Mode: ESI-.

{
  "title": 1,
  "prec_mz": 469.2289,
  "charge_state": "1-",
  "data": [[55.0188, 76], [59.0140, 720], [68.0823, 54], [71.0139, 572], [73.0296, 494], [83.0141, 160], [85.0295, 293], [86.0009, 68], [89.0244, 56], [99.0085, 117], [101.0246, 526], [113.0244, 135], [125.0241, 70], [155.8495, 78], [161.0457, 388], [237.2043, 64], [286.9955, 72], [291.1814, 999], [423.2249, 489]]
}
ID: Level 2: 2-octoxy-6-[[(2S,3R,4S,5R)-3,4,5-trihydroxyoxan-2-yl]oxymethyl]oxane-3,4,5-triol | C19H36O10 | [M+HCOO]- | CCCCCCCCOC1OC(COC2OCC(O)C(O)C2O)C(O)C(O)C1O No standard was run, so an isomer is possible. Belongs to Lipids and lipid-like molecules / Fatty Acyls. Observed at 459 s. CE 60.
Peak formulas, by exact mass: 55.0188 = C3H3O- | 59.0140 = C2H3O2- | 71.0139 = C3H3O2- | 73.0296 = C3H5O2- | 83.0141 = C4H3O2- | 85.0295 = C4H5O2- | 89.0244 = C3H5O3- | 99.0085 = C4H3O3- | 101.0246 = C4H5O3- | 113.0244 = C5H5O3- | 125.0241 = C6H5O3- | 161.0457 = C6H9O5- | 291.1814 = C14H27O6- | 423.2249 = C19H35O10-

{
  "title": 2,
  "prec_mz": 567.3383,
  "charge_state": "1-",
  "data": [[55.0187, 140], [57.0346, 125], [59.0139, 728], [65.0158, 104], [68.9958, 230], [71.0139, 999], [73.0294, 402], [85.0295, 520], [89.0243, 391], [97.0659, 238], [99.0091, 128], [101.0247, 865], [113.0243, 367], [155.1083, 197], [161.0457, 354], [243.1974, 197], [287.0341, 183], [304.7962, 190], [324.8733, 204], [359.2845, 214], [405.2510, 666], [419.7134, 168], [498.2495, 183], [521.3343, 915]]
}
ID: The ion is C27H51O12-. Confidence 1.00. Observed at 465 s. CE 60.
Peak formulas, by exact mass: 55.0187 = C3H3O- | 57.0346 = C3H5O- | 59.0139 = C2H3O2- | 71.0139 = C3H3O2- | 73.0294 = C3H5O2- | 85.0295 = C4H5O2- | 89.0243 = C3H5O3- | 97.0659 = C6H9O- | 99.0091 = C4H3O3- | 101.0247 = C4H5O3- | 113.0243 = C5H5O3- | 155.1083 = C9H15O2- | 161.0457 = C6H9O5- | 243.1974 = C14H27O3- | 521.3343 = C26H49O10-

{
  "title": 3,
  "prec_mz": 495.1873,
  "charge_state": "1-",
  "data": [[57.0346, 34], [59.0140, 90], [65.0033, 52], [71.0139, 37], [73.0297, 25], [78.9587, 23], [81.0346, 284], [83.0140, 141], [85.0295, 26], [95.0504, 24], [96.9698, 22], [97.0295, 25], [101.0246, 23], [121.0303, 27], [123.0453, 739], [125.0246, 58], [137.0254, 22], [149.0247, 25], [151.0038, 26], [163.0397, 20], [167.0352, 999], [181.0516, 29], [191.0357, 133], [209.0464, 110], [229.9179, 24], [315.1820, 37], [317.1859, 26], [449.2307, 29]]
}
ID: C24H31O11-; most likely C24H32O11 as [M-H]-. No structure assigned. Class: Saccharolipids. Confidence 0.99. Observed at 466 s. CE 60.
Peak formulas, by exact mass: 59.0140 = C2H3O2- | 65.0033 = C4HO- | 81.0346 = C5H5O- | 83.0140 = C4H3O2- | 123.0453 = C7H7O2- | 125.0246 = C6H5O3- | 167.0352 = C8H7O4- | 191.0357 = C10H7O4- | 209.0464 = C10H9O5-
Ranked candidates for C24H32O11 [M-H]-: CC(=O)c1c(O)cc(OC2OC(COC(=O)C3=CCC(C(C)(C)O)CC3)C(O)C(O)C2O)cc1O (in silico): 0.16 | other: 0.84

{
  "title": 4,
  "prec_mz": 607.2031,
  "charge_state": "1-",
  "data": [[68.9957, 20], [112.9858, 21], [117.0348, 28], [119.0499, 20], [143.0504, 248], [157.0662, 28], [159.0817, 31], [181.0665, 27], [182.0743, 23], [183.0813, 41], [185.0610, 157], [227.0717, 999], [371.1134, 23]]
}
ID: Best ion formula, uncertain: C29H35O14-. Confidence 0.68. Observed at 468 s. CE 60.
Peak formulas, by exact mass: 143.0504 = C10H7O- | 183.0813 = C13H11O- | 185.0610 = C12H9O2- | 227.0717 = C14H11O3-

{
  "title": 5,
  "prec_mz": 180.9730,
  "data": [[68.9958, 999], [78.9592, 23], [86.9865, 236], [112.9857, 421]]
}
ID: Not annotated. Observed at 469 s. CE 60.

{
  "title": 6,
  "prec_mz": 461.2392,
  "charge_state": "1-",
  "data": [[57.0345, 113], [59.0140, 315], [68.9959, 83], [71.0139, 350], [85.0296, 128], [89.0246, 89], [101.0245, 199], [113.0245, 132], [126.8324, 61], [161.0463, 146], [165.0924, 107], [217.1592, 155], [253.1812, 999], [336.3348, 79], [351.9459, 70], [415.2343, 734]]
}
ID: The ion is C22H37O10-. Class: Prenol lipids. Confidence 1.00. Observed at 470 s. CE 60.
Peak formulas, by exact mass: 57.0345 = C3H5O- | 59.0140 = C2H3O2- | 71.0139 = C3H3O2- | 85.0296 = C4H5O2- | 89.0246 = C3H5O3- | 101.0245 = C4H5O3- | 113.0245 = C5H5O3- | 161.0463 = C6H9O5- | 165.0924 = C10H13O2- | 217.1592 = C15H21O- | 253.1812 = C15H25O3- | 415.2343 = C21H35O8-

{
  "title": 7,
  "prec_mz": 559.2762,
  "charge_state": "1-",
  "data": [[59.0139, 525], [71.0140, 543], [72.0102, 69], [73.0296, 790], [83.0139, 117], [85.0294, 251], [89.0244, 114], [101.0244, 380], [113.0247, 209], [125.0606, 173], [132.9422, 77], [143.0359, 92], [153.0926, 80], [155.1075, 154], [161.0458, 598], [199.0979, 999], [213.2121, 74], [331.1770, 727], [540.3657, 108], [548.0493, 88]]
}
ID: The ion is C27H43O12-. Confidence 1.00. Observed at 473 s. CE 60.
Peak formulas, by exact mass: 59.0139 = C2H3O2- | 71.0140 = C3H3O2- | 73.0296 = C3H5O2- | 83.0139 = C4H3O2- | 85.0294 = C4H5O2- | 89.0244 = C3H5O3- | 101.0244 = C4H5O3- | 113.0247 = C5H5O3- | 125.0606 = C7H9O2- | 143.0359 = C6H7O4- | 153.0926 = C9H13O2- | 155.1075 = C9H15O2- | 161.0458 = C6H9O5- | 199.0979 = C10H15O4- | 331.1770 = C16H27O7-

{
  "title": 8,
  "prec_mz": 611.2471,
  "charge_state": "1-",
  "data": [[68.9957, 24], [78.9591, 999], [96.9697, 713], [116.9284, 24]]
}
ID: No annotation. Observed at 473 s. CE 60.

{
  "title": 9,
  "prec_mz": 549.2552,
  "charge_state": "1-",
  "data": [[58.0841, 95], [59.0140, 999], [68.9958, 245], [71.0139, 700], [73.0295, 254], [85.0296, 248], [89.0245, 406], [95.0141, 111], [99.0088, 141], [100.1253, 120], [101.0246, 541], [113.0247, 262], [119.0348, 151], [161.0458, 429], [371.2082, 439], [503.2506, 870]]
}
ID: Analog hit: Linalyl beta-vicianoside | C=CC(C)(CCC=C(C)C)OC1OC(COC2OCC(O)C(O)C2O)C(O)C(O)C1O | [M+HCOO]- | delta +56.0262 | +C3H4O. 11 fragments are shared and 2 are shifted. So [M+HCOO]- of C24H40O11. The link is tentative. Observed at 473 s. CE 60.
Peak formulas, by exact mass: 59.0140 = C2H3O2- | 71.0139 = C3H3O2- | 73.0295 = C3H5O2- | 85.0296 = C4H5O2- | 89.0245 = C3H5O3- | 95.0141 = C5H3O2- | 99.0088 = C4H3O3- | 101.0246 = C4H5O3- | 113.0247 = C5H5O3- | 119.0348 = C4H7O4- | 161.0458 = C6H9O5- | 371.2082 = C19H31O7- | 503.2506 = C24H39O11-

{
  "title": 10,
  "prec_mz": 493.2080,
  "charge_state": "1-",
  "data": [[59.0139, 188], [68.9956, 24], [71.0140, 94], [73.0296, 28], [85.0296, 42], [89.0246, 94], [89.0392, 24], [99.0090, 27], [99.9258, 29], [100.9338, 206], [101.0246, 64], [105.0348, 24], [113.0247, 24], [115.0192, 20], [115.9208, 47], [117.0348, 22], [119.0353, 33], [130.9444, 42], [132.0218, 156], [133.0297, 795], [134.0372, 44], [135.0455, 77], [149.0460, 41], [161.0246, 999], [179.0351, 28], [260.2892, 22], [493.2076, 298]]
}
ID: C25H33O10-; most likely C25H34O10 as [M-H]-. No structure assigned. Class: Cinnamic acids and derivatives. Confidence 0.96. Observed at 473 s. CE 60.
Peak formulas, by exact mass: 59.0139 = C2H3O2- | 71.0140 = C3H3O2- | 85.0296 = C4H5O2- | 89.0246 = C3H5O3- | 101.0246 = C4H5O3- | 133.0297 = C8H5O2- | 135.0455 = C8H7O2- | 149.0460 = C5H9O5- | 161.0246 = C9H5O3- | 493.2076 = precursor

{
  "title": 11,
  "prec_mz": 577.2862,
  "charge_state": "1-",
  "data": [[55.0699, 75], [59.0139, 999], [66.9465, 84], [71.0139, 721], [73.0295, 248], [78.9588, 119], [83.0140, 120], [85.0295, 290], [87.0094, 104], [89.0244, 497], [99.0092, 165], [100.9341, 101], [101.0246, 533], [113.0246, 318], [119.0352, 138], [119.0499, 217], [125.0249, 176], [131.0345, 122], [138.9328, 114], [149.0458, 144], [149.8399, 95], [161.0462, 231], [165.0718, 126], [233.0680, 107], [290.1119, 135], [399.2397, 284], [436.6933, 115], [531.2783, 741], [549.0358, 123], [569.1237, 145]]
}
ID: The ion is C27H45O13-. Confidence 1.00. Observed at 476 s. CE 60.
Peak formulas, by exact mass: 59.0139 = C2H3O2- | 71.0139 = C3H3O2- | 73.0295 = C3H5O2- | 83.0140 = C4H3O2- | 85.0295 = C4H5O2- | 87.0094 = C3H3O3- | 89.0244 = C3H5O3- | 99.0092 = C4H3O3- | 101.0246 = C4H5O3- | 113.0246 = C5H5O3- | 119.0352 = C4H7O4- | 119.0499 = C8H7O- | 125.0249 = C6H5O3- | 131.0345 = C5H7O4- | 149.0458 = C5H9O5- | 161.0462 = C6H9O5- | 165.0718 = C13H9- | 399.2397 = C21H35O7-

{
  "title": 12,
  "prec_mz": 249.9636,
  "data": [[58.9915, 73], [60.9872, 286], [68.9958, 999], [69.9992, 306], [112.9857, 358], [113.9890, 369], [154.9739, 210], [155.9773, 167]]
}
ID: Unknown. Observed at 477 s. CE 60.

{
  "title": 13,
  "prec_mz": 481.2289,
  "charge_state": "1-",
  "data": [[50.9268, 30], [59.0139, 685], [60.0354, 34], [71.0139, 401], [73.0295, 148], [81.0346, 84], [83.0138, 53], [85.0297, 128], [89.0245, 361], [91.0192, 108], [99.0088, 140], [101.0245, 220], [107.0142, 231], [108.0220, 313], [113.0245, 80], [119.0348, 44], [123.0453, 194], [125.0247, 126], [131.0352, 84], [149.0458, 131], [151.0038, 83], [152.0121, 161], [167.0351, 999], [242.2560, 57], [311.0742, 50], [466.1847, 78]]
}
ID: The ion is C21H37O12-. Confidence 0.91. Observed at 479 s. CE 60.
Peak formulas, by exact mass: 59.0139 = C2H3O2- | 71.0139 = C3H3O2- | 73.0295 = C3H5O2- | 81.0346 = C5H5O- | 83.0138 = C4H3O2- | 85.0297 = C4H5O2- | 89.0245 = C3H5O3- | 99.0088 = C4H3O3- | 101.0245 = C4H5O3- | 108.0220 = C6H4O2-• | 113.0245 = C5H5O3- | 119.0348 = C4H7O4- | 123.0453 = C7H7O2- | 125.0247 = C6H5O3- | 131.0352 = C5H7O4- | 149.0458 = C5H9O5- | 152.0121 = C7H4O4-• | 167.0351 = C8H7O4-

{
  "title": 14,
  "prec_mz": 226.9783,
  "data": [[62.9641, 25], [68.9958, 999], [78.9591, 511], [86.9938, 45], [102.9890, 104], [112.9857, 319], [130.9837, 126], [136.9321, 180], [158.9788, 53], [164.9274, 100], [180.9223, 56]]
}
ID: No confident match or formula. Observed at 479 s. CE 60.

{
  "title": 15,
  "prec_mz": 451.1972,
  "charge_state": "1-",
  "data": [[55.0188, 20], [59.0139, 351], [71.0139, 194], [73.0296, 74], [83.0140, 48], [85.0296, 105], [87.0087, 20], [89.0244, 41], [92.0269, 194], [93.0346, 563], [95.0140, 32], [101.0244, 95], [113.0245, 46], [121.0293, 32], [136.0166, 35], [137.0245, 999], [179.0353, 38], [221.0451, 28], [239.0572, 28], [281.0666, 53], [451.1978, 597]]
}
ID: The ion is C23H31O9-. Confidence 1.00. Observed at 479 s. CE 60.
Peak formulas, by exact mass: 59.0139 = C2H3O2- | 71.0139 = C3H3O2- | 73.0296 = C3H5O2- | 83.0140 = C4H3O2- | 85.0296 = C4H5O2- | 89.0244 = C3H5O3- | 92.0269 = C6H4O-• | 93.0346 = C6H5O- | 101.0244 = C4H5O3- | 113.0245 = C5H5O3- | 137.0245 = C7H5O3- | 281.0666 = C13H13O7- | 451.1978 = precursor

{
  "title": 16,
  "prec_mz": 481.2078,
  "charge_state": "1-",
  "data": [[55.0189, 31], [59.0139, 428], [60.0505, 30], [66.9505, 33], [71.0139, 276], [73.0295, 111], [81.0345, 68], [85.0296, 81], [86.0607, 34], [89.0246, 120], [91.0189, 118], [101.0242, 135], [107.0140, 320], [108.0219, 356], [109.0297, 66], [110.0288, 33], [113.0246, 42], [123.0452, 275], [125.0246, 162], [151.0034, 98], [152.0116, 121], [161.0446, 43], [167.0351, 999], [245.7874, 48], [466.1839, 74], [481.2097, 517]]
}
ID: C24H33O10-; most likely C24H34O10 as [M-H]-. No structure assigned. Confidence 0.99. Observed at 480 s. CE 60.
Peak formulas, by exact mass: 59.0139 = C2H3O2- | 71.0139 = C3H3O2- | 73.0295 = C3H5O2- | 81.0345 = C5H5O- | 85.0296 = C4H5O2- | 89.0246 = C3H5O3- | 101.0242 = C4H5O3- | 108.0219 = C6H4O2-• | 109.0297 = C6H5O2- | 113.0246 = C5H5O3- | 123.0452 = C7H7O2- | 125.0246 = C6H5O3- | 152.0116 = C7H4O4-• | 167.0351 = C8H7O4- | 481.2097 = precursor
Ranked candidates for C24H34O10 [M-H]-: COc1cc(C(=O)OCC2OC(OC3CC4CCC3(C)OC4(C)C)C(O)C(O)C2O)ccc1O (in silico): 0.13 | other: 0.87

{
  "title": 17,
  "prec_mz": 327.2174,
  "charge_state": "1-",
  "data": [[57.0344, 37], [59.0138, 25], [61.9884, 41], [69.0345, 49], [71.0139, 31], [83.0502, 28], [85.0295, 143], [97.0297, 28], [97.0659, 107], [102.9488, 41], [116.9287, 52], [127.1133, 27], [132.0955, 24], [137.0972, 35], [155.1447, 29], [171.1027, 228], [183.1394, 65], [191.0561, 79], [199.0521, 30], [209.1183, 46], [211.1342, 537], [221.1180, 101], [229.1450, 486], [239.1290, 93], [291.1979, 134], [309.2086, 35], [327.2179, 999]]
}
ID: C18H32O5, [M-H]-: FA 18:2;O3 or an isomer (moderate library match). Compound class: fatty acid. Observed at 484 s. CE 60.
Peak formulas, by exact mass: 85.0295 = C4H5O2- | 97.0659 = C6H9O- | 127.1133 = C8H15O- | 137.0972 = C9H13O- | 171.1027 = C9H15O3- | 183.1394 = C11H19O2- | 209.1183 = C12H17O3- | 211.1342 = C12H19O3- | 229.1450 = C12H21O4- | 239.1290 = C13H19O4- | 327.2179 = precursor

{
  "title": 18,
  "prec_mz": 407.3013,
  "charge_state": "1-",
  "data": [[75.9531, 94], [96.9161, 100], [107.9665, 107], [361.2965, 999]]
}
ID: The ion is C21H43O7-. Confidence 0.92. Observed at 486 s. CE 60.
Peak formulas, by exact mass: 361.2965 = C20H41O5-

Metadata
Sample origin: Quercus ilex
Acquired on: Thermo Q Exactive Orbitrap
Sample metadata: time: day 12; material: leaf; treatment: combined stress (P. cinnamomi inoculation plus drought); method: negative mode; chromatography: Reversed phase; ACQUITY UPLC BEH C18 (100 x 2.1mm,1.7um)
Project: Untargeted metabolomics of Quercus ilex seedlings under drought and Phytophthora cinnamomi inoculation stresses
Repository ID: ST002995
